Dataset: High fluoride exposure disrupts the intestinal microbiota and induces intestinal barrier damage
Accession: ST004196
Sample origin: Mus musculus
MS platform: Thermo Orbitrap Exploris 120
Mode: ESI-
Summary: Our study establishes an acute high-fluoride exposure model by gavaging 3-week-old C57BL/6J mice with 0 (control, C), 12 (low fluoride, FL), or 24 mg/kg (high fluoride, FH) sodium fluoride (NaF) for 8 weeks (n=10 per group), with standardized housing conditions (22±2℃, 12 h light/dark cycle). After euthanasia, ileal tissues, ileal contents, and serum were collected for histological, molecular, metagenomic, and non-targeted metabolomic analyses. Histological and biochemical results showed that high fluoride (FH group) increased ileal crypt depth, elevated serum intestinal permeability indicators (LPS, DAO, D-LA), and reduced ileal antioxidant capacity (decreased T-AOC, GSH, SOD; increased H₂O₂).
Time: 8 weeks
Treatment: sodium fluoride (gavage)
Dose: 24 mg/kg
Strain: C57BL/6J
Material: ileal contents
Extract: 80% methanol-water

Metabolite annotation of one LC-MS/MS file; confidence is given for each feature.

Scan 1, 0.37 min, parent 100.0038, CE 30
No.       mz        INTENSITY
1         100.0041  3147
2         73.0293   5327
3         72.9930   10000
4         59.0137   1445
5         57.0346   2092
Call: C3H2NO3-; most likely C3H3NO3 as [M-H]-. No structure assigned. Confidence 0.99.
Chance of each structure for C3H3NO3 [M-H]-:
  2-cyano-2-hydroxyacetic acid, N#CC(O)C(=O)O (in silico) 15%
  [C-]#[N+]C(O)C(=O)O (in silico) 5%
  none of these 80%
Peak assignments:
  72.9930 = C2HO3- (HCN lost)
  100.0041 = C3H2NO3- precursor

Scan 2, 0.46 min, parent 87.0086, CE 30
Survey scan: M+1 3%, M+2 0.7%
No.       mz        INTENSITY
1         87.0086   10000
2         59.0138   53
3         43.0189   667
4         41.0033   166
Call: The ion is C3H3O3-. Confidence 1.00.
Peak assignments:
  41.0033 = C2HO- (CH2O2 lost)
  43.0189 = C2H3O- (CO2 lost)
  59.0138 = C2H3O2- (CO lost)
  87.0086 = C3H3O3- precursor

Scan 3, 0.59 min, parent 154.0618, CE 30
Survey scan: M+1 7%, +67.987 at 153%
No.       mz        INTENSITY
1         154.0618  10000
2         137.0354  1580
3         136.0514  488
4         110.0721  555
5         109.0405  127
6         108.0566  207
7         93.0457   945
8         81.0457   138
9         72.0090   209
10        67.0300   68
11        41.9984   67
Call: Putatively histidine (C6H9N3O2, [M-H]-): NC(Cc1c[nH]cn1)C(=O)O Isomers are not excluded.
Peak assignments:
  41.9984 = CNO- (C5H8N2O lost)
  67.0300 = C3H3N2- (C3H5NO2 lost)
  72.0090 = C2H2NO2- (C4H6N2 lost)
  81.0457 = C4H5N2- (*Cc1c[nH]cn1)
  93.0457 = C5H5N2- (CH3NO2 lost)
  108.0566 = C5H6N3- (CH2O2 lost)
  109.0405 = C5H5N2O- (CH3NO lost)
  110.0721 = C5H8N3- (CO2 lost)
  136.0514 = C6H6N3O- (H2O lost)
  137.0354 = C6H5N2O2- (NH3 lost)
  154.0618 = C6H8N3O2- precursor

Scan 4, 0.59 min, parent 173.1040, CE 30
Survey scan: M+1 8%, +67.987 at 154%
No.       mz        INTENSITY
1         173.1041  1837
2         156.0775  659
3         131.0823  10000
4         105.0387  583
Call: The ion is C6H13N4O2-. Class: Carboxylic acids and derivatives. Confidence 1.00.
Peak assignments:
  131.0823 = C5H11N2O2- (CH2N2 lost)
  156.0775 = C6H10N3O2- (NH3 lost)
  173.1041 = C6H13N4O2- precursor

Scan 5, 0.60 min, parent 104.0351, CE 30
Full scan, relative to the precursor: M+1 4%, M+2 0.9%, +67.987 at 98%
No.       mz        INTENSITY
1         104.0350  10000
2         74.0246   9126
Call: C3H7NO3, seen as [M-H]-; assigned to SERINE, NC(CO)C(=O)O. Confidence 0.91.
Chance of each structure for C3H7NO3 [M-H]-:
  SERINE, NC(CO)C(=O)O 91%
  none of these 9%
Peak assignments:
  74.0246 = C2H4NO2- glycinate
  104.0350 = C3H6NO3- precursor

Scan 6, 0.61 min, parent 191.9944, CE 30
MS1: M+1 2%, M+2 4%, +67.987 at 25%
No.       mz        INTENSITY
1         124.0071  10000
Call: C2H7NO3S, seen as [M-H+HCOONa]-; assigned to Taurine, NCCS(=O)(=O)O. Another ion of the same compound would help confirm this. Confidence 0.90.
Peak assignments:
  124.0071 = C2H6NO3S- taurine

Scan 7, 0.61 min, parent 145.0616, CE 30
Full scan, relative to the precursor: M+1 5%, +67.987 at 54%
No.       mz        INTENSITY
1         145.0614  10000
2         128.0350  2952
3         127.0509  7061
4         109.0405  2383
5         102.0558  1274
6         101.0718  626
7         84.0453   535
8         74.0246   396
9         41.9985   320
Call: C5H10N2O3, seen as [M-H]-. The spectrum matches Glutamine, NC(=O)CCC(N)C(=O)O (MSI level 2). Alternative with the same formula: Ala-gly (CC(N)C(=O)NCC(=O)O).
Peak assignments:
  74.0246 = C2H4NO2- (C3H5NO lost)
  84.0453 = C4H6NO- (CH3NO2 lost)
  101.0718 = C4H9N2O- (CO2 lost)
  109.0405 = C5H5N2O- (2 H2O lost)
  127.0509 = C5H7N2O2- (H2O lost)
  128.0350 = C5H6NO3- (NH3 lost)
  145.0614 = C5H9N2O3- precursor

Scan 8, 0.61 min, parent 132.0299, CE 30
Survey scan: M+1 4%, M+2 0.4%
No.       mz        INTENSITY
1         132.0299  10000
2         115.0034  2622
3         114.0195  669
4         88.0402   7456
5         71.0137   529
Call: The ion is C4H6NO4-. Class: Carboxylic acids and derivatives. Confidence 1.00.
Peak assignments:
  71.0137 = C3H3O2- (CH3NO2 lost)
  88.0402 = C3H6NO2- (CO2 lost)
  114.0195 = C4H4NO3- (H2O lost)
  115.0034 = C4H3O4- (NH3 lost)
  132.0299 = C4H6NO4- precursor

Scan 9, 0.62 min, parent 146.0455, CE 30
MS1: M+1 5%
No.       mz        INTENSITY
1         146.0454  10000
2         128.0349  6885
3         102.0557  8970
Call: C5H9NO4, seen as [M-H]-; assigned to glutamic acid, NC(CCC(=O)O)C(=O)O. Confidence 0.96.
Chance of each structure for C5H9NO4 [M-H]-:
  glutamic acid, NC(CCC(=O)O)C(=O)O 96%
  none of these 4%
Peak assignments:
  102.0557 = C4H8NO2- (CO2 lost)
  128.0349 = C5H6NO3- (H2O lost)
  146.0454 = C5H8NO4- precursor

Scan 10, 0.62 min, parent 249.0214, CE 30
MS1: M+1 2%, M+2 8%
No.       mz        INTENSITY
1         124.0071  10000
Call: The ion is C4H13N2O6S2-. Another ion of the same compound would help confirm this. Confidence 0.98.
Peak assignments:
  124.0071 = C2H6NO3S- (C2H7NO3S lost)

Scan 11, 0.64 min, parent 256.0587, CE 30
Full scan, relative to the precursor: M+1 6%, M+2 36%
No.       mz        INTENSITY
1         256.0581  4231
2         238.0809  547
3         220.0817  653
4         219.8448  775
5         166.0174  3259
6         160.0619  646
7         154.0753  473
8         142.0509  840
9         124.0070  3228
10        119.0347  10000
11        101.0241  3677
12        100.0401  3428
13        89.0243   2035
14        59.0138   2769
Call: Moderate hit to N-acetylglucosamine, CC(=O)NC1C(O)OC(CO)C(O)C1O; C8H15NO6 as [M+Cl]-. The formula is firmer than the structure. The isomer N-Acetyl-D-Mannosamine (CC(=O)NC(C=O)C(O)C(O)C(O)CO) fits about as well.
Peak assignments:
  59.0138 = C2H3O2- (C6H12ClNO4 lost)
  89.0243 = C3H5O3- (C5H10ClNO3 lost)
  100.0401 = C4H6NO2- (C4H9ClO4 lost)
  101.0241 = C4H5O3- (C4H10ClNO3 lost)
  119.0347 = C4H7O4- (C4H8ClNO2 lost)
  142.0509 = C6H8NO3- (C2H7ClO3 lost)
  220.0817 = C8H14NO6- (HCl lost)
  256.0581 = C8H15ClNO6- precursor

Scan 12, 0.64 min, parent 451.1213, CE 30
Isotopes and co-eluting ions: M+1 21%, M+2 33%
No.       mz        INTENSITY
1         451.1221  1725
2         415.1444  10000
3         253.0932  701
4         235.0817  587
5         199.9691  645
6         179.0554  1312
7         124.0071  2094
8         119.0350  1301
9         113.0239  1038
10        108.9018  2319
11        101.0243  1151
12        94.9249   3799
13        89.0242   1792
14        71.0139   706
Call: C15H28ClO13-; most likely C15H28O13 as [M+Cl]-. No structure assigned. Confidence 0.94.
Peak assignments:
  71.0139 = C3H3O2-
  89.0242 = C3H5O3-
  101.0243 = C4H5O3-
  113.0239 = C5H5O3-
  119.0350 = C4H7O4-
  179.0554 = C6H11O6-
  235.0817 = C9H15O7-
  253.0932 = C9H17O8- (C6H11ClO5 lost)
  415.1444 = C15H27O13- (HCl lost)
  451.1221 = C15H28ClO13- precursor

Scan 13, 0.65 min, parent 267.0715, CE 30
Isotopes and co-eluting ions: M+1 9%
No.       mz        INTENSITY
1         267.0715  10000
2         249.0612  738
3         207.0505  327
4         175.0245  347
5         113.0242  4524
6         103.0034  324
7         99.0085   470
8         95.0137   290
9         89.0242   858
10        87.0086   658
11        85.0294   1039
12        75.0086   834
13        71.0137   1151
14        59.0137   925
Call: C9H15O9-; most likely C9H16O9 as [M-H]-. No structure assigned. Confidence 0.99.
Chance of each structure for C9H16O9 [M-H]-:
  O=C(O)C1OC(OCC(O)CO)C(O)C(O)C1O (in silico) 6%
  O=C(O)C1OC(C(O)C(O)CO)C(O)C(O)C1O 5%
  O=C(O)C1OC(OC(CO)CO)C(O)C(O)C1O (in silico) 4%
  none of these 85%
Peak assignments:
  59.0137 = C2H3O2-
  71.0137 = C3H3O2- (C6H12O7 lost)
  75.0086 = C2H3O3- (C7H12O6 lost)
  85.0294 = C4H5O2- (C5H10O7 lost)
  87.0086 = C3H3O3- (C6H12O6 lost)
  89.0242 = C3H5O3- (C6H10O6 lost)
  95.0137 = C5H3O2- (C4H12O7 lost)
  99.0085 = C4H3O3- (C5H12O6 lost)
  103.0034 = C3H3O4- (C6H12O5 lost)
  113.0242 = C5H5O3- (C4H10O6 lost)
  175.0245 = C6H7O6- (C3H8O3 lost)
  207.0505 = C7H11O7- (C2H4O2 lost)
  249.0612 = C9H13O8- (H2O lost)
  267.0715 = C9H15O9- precursor

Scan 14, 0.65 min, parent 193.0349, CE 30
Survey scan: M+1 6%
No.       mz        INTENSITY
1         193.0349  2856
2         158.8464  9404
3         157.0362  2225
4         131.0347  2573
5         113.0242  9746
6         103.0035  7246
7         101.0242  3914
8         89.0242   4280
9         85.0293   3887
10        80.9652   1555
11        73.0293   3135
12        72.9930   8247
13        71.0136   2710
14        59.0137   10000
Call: The ion is C6H9O7-. Confidence 1.00.
Peak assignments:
  59.0137 = C2H3O2- (C4H6O5 lost)
  71.0136 = C3H3O2- (C3H6O5 lost)
  72.9930 = C2HO3- (C4H8O4 lost)
  73.0293 = C3H5O2- (C3H4O5 lost)
  85.0293 = C4H5O2- (C2H4O5 lost)
  89.0242 = C3H5O3- (C3H4O4 lost)
  101.0242 = C4H5O3- (C2H4O4 lost)
  103.0035 = C3H3O4- (C3H6O3 lost)
  113.0242 = C5H5O3- (CH4O4 lost)
  131.0347 = C5H7O4- (CH2O3 lost)
  193.0349 = C6H9O7- precursor

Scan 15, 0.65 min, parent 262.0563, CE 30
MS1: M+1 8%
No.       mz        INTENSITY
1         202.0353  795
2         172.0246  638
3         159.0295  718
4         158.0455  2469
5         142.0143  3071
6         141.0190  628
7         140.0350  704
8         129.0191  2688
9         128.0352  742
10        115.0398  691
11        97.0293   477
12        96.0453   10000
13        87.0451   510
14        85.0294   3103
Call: The ion is C9H12NO8-. Confidence 0.99.
Peak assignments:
  85.0294 = C4H5O2- (C5H7NO6 lost)
  87.0451 = C4H7O2- (C5H5NO6 lost)
  96.0453 = C5H6NO- (C4H6O7 lost)
  97.0293 = C5H5O2- (C4H7NO6 lost)
  115.0398 = C5H7O3- (C4H5NO5 lost)
  128.0352 = C5H6NO3- (C4H6O5 lost)
  129.0191 = C5H5O4- (C4H7NO4 lost)
  140.0350 = C6H6NO3- (C3H6O5 lost)
  141.0190 = C6H5O4- (C3H7NO4 lost)
  142.0143 = C5H4NO4- (C4H8O4 lost)
  158.0455 = C6H8NO4- (C3H4O4 lost)
  159.0295 = C6H7O5- (C3H5NO3 lost)
  172.0246 = C6H6NO5- (C3H6O3 lost)
  202.0353 = C7H8NO6- (C2H4O2 lost)

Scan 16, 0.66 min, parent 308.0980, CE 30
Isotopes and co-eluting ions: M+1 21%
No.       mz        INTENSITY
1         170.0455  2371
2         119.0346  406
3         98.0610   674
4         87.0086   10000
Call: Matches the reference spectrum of N-acetylneuraminate. Formula C11H19NO9, ion [M-H]-, structure CC(=O)NC1C(O)CC(O)(C(=O)O)OC1C(O)C(O)CO. Could also be Aceneuramic acid (CC(=O)NC(C(O)CC(=O)C(=O)O)C(O)C(O)C(O)CO).
Peak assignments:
  87.0086 = C3H3O3-
  98.0610 = C5H8NO-
  119.0346 = C4H7O4- (C7H11NO5 lost)
  170.0455 = C7H8NO4- (C4H10O5 lost)

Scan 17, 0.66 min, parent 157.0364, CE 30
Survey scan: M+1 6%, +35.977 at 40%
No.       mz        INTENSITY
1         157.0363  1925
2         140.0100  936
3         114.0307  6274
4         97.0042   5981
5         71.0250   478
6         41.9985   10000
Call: [M-H]-, C4H6N4O3, NC(=O)NC1NC(=O)NC1=O, Allantoin [level 2] A positional isomer or stereoisomer could give the same spectrum.
Peak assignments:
  41.9985 = CNO- cyanate
  71.0250 = C2H3N2O- (C2H2N2O2 lost)
  97.0042 = C3HN2O2- (CH4N2O lost)
  114.0307 = C3H4N3O2- (HNCO lost)
  140.0100 = C4H2N3O3- (NH3 lost)
  157.0363 = C4H5N4O3- precursor

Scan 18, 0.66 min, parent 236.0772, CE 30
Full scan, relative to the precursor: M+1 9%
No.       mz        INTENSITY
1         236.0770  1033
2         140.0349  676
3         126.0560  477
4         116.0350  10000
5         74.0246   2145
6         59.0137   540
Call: C8H14NO7-; most likely C8H15NO7 as [M-H]-. No structure assigned. Confidence 0.99.
Chance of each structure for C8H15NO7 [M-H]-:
  N-acetyl-glucosaminic acid, CC(=O)NC(C(=O)O)C(O)C(O)C(O)CO 37%
  NC(C(=O)O)C1OC(CO)C(O)C(O)C1O 7%
  O=C(O)CNC1OC(CO)C(O)C(O)C1O 7%
  none of these 49%
Peak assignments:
  59.0137 = C2H3O2- (C6H11NO5 lost)
  74.0246 = C2H4NO2- (C6H10O5 lost)
  116.0350 = C4H6NO3- (C4H8O4 lost)
  126.0560 = C6H8NO2- (C2H6O5 lost)
  140.0349 = C6H6NO3- (C2H8O4 lost)
  236.0770 = C8H14NO7- precursor

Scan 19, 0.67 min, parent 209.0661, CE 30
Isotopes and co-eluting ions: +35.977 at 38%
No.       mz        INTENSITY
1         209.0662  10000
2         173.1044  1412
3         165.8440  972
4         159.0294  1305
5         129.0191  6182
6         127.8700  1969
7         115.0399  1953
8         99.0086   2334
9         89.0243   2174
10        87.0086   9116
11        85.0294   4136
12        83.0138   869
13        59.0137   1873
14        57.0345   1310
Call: C7H13O7-; most likely C7H14O7 as [M-H]-. No structure assigned. Confidence 0.95.
Chance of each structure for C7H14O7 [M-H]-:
  2,4,5,6-tetrahydroxy-3-methoxyhexanoic acid, COC(C(O)C(=O)O)C(O)C(O)CO (in silico) 12%
  COC(CO)C(O)C(O)C(O)C(=O)O (in silico) 3%
  none of these 85%
Peak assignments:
  57.0345 = C3H5O- (C4H8O6 lost)
  59.0137 = C2H3O2- (C5H10O5 lost)
  83.0138 = C4H3O2- (C3H10O5 lost)
  85.0294 = C4H5O2- (C3H8O5 lost)
  87.0086 = C3H3O3- (C4H10O4 lost)
  89.0243 = C3H5O3- (C4H8O4 lost)
  99.0086 = C4H3O3- (C3H10O4 lost)
  115.0399 = C5H7O3- (C2H6O4 lost)
  129.0191 = C5H5O4- (C2H8O3 lost)
  159.0294 = C6H7O5- (CH6O2 lost)
  209.0662 = C7H13O7- precursor

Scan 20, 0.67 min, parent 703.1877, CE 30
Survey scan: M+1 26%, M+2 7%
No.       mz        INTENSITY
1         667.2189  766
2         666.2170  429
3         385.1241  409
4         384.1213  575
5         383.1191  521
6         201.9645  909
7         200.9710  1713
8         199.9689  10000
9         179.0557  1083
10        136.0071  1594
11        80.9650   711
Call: Not annotated.

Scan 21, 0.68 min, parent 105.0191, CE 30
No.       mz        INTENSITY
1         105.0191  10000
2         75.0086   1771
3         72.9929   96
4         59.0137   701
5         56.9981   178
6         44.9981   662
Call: The ion is C3H5O4-. Confidence 1.00.
Peak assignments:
  44.9981 = CHO2- (C2H4O2 lost)
  56.9981 = C2HO2- (CH4O2 lost)
  59.0137 = C2H3O2- (CH2O2 lost)
  72.9929 = C2HO3- (CH4O lost)
  75.0086 = C2H3O3- (CH2O lost)
  105.0191 = C3H5O4- precursor

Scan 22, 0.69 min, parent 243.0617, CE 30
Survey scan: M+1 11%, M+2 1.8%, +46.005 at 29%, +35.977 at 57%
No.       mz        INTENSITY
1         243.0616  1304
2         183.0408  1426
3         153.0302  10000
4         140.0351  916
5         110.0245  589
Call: Neutral formula C9H12N2O6 ([M-H]-); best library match Pseudouridine, SMILES O=c1[nH]cc(C2OC(CO)C(O)C2O)c(=O)[nH]1.
Peak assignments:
  110.0245 = C5H4NO2- (C4H7NO4 lost)
  140.0351 = C6H6NO3- (C3H5NO3 lost)
  153.0302 = C6H5N2O3- (C3H6O3 lost)
  183.0408 = C7H7N2O4- (C2H4O2 lost)
  243.0616 = C9H11N2O6- precursor

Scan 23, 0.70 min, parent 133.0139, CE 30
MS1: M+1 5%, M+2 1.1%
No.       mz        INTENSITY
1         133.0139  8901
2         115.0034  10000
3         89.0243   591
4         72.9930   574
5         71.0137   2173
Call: [M-H]-, C4H6O5, O=C(O)CC(O)C(=O)O, Malic acid [level 2] Isomers are not excluded.
Peak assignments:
  71.0137 = C3H3O2- (CH2O3 lost)
  72.9930 = C2HO3- (C2H4O2 lost)
  89.0243 = C3H5O3- (CO2 lost)
  115.0034 = C4H3O4- (H2O lost)
  133.0139 = C4H5O5- precursor

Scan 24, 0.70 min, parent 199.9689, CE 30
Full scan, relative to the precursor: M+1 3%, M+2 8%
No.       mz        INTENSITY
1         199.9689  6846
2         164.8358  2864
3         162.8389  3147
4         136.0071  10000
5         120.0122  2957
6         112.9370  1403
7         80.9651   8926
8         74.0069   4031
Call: Putatively Cysteine-S-sulfate (C3H7NO5S2, [M-H]-): NC(CSS(=O)(=O)O)C(=O)O Co-elutes with 20, which gives this ion as a fragment: possibly formed in the source.
Peak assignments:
  74.0069 = C2H4NS- (CH2O5S lost)
  80.9651 = HO3S- (C3H5NO2S lost)
  112.9370 = HO3S2- (C3H5NO2 lost)
  120.0122 = C3H6NO2S- (SO3 lost)
  136.0071 = C3H6NO3S- (O2S lost)
  199.9689 = C3H6NO5S2- precursor

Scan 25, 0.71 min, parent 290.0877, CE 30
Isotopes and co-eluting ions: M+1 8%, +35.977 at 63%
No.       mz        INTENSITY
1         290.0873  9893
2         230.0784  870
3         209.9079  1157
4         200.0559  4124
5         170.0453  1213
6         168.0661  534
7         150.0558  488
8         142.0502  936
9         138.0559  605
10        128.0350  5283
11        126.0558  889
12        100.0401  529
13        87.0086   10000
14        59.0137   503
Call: The ion is C11H16NO8-. Another ion of the same compound would help confirm this. Confidence 0.93.
Peak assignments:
  59.0137 = C2H3O2-
  87.0086 = C3H3O3-
  100.0401 = C4H6NO2- (C7H10O6 lost)
  126.0558 = C6H8NO2- (C5H8O6 lost)
  128.0350 = C5H6NO3- (C6H10O5 lost)
  138.0559 = C7H8NO2- (C4H8O6 lost)
  142.0502 = C6H8NO3- (C5H8O5 lost)
  150.0558 = C8H8NO2- (C3H8O6 lost)
  168.0661 = C8H10NO3- (C3H6O5 lost)
  170.0453 = C7H8NO4- (C4H8O4 lost)
  200.0559 = C8H10NO5- (C3H6O3 lost)
  290.0873 = C11H16NO8- precursor

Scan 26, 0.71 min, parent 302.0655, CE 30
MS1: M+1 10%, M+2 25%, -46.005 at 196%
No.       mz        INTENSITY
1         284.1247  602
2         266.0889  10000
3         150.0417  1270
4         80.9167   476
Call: The ion is C10H13ClN5O4-. Confidence 1.00.
Peak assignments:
  150.0417 = C5H4N5O- (C5H9ClO3 lost)
  266.0889 = C10H12N5O4- (HCl lost)

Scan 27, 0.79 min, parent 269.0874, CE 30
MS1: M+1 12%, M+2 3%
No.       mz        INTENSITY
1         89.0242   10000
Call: The ion is C9H17O9-. Confidence 0.99.
Peak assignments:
  89.0242 = C3H5O3- (C6H12O6 lost)

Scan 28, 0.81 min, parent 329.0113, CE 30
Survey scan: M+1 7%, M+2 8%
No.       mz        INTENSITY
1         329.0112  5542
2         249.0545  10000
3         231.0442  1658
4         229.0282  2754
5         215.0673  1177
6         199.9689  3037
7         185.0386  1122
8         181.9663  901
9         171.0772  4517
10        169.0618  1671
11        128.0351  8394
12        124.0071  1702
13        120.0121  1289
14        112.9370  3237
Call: C8H13N2O8S2-; most likely C8H14N2O8S2 as [M-H]-. No structure assigned. Class: Carboxylic acids and derivatives. Confidence 1.00.
Chance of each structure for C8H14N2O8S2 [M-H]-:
  NC(CCC(=O)NC(CSS(=O)(=O)O)C(=O)O)C(=O)O (in silico) 22%
  NC(CSS(=O)(=O)O)C(=O)NC(CCC(=O)O)C(=O)O 3%
  none of these 75%
Peak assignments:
  112.9370 = HO3S2-
  120.0121 = C3H6NO2S-
  124.0071 = C2H6NO3S-
  128.0351 = C5H6NO3-
  169.0618 = C7H9N2O3- (CH4O5S2 lost)
  171.0772 = C7H11N2O3- (CH2O5S2 lost)
  185.0386 = C7H9N2O2S- (CH4O6S lost)
  199.9689 = C3H6NO5S2- (C5H7NO3 lost)
  215.0673 = C8H11N2O5- (H2O3S2 lost)
  229.0282 = C8H9N2O4S- (H4O4S lost)
  231.0442 = C8H11N2O4S- (H2O4S lost)
  249.0545 = C8H13N2O5S- (SO3 lost)
  329.0112 = C8H13N2O8S2- precursor

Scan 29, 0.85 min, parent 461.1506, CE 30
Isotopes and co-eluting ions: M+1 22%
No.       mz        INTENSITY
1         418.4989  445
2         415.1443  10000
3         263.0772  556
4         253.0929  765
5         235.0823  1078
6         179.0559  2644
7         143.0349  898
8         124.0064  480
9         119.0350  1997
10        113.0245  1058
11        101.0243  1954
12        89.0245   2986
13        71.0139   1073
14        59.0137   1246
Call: The ion is C16H29O15-. Confidence 0.99.
Peak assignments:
  59.0137 = C2H3O2-
  71.0139 = C3H3O2-
  89.0245 = C3H5O3-
  101.0243 = C4H5O3-
  113.0245 = C5H5O3-
  119.0350 = C4H7O4-
  143.0349 = C6H7O4-
  179.0559 = C6H11O6-
  235.0823 = C9H15O7-
  253.0929 = C9H17O8-
  263.0772 = C10H15O8- (C6H14O7 lost)
  415.1443 = C15H27O13- (CH2O2 lost)

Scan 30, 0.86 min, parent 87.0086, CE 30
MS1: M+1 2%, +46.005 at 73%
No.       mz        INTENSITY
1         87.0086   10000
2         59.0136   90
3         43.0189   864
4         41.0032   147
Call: The ion is C3H3O3-. May be an in-source fragment. Confidence 1.00.
Peak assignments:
  41.0032 = C2HO- (CH2O2 lost)
  43.0189 = C2H3O- (CO2 lost)
  59.0136 = C2H3O2- (CO lost)
  87.0086 = C3H3O3- precursor
